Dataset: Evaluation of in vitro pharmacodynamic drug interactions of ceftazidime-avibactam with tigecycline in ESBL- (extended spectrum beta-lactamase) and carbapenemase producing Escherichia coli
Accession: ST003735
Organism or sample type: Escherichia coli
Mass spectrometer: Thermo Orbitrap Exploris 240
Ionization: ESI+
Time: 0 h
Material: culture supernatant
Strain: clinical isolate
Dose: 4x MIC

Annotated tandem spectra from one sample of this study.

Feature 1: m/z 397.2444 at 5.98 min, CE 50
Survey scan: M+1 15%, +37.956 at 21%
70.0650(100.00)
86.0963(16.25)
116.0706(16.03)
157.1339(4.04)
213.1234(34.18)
Ion C19H33N4O5+, likely [M+H]+ of C19H32N4O5; structure open. Confidence 0.99.
Peaks: 70.0650 C4H8N+ | 86.0963 C5H12N+ | 116.0706 C5H10NO2+ | 157.1339 C8H17N2O+ | 213.1234 C10H17N2O3+
Chance of each structure for C19H32N4O5 [M+H]+: 5% CC(C)CC(N)C(=O)NC(C)C(=O)N1CCCC1C(=O)N1CCCC1C(=O)O (in silico) | 4% CC(C)CC(NC(=O)C(C)N)C(=O)N1CCCC1C(=O)N1CCCC1C(=O)O (in silico) | 4% CCC(C)C(NC(=O)C(C)N)C(=O)N1CCCC1C(=O)N1CCCC1C(=O)O (in silico) | 3% CCC(C)C(N)C(=O)NC(C)C(=O)N1CCCC1C(=O)N1CCCC1C(=O)O (in silico) | 84% not listed

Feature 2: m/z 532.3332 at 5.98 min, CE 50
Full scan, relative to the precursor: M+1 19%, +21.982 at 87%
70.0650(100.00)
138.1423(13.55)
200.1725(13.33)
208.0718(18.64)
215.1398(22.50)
Unassigned.

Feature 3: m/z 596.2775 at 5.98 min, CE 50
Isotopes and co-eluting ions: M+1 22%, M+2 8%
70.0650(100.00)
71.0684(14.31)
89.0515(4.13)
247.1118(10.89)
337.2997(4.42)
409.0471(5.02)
Not annotated.

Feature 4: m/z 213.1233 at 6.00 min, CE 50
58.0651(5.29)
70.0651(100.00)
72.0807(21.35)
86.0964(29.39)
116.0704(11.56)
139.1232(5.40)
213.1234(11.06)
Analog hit: Pro-ile | CCC(C)C(NC(=O)C1CCCN1)C(=O)O | [M+H]+ | delta -16.0313 | -CH4. (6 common, 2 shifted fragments) Ion C10H17N2O3+, neutral C10H16N2O3. The formula is firmer than the structure. Co-elutes with 1, which gives this ion as a fragment: possibly formed in the source.
Peaks: 70.0651 C4H8N+ | 72.0807 C4H10N+ | 86.0964 C5H12N+ | 116.0704 C5H10NO2+ loss of C5H7NO | 213.1234 C10H17N2O3+ precursor

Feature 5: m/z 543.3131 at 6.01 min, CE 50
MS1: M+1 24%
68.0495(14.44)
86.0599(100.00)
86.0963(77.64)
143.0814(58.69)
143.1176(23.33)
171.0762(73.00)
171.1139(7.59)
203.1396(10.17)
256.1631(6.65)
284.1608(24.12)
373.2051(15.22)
Ion C24H43N6O8+, likely [M+H]+ of C24H42N6O8; structure open. Class: Carboxylic acids and derivatives. Confidence 0.99.
Peaks: 68.0495 C4H6N+ | 86.0599 C4H8NO+ | 86.0963 C5H12N+ | 143.0814 C6H11N2O2+ | 143.1176 C7H15N2O+ | 171.0762 C7H11N2O3+ | 203.1396 C9H19N2O3+ | 284.1608 C13H22N3O4+
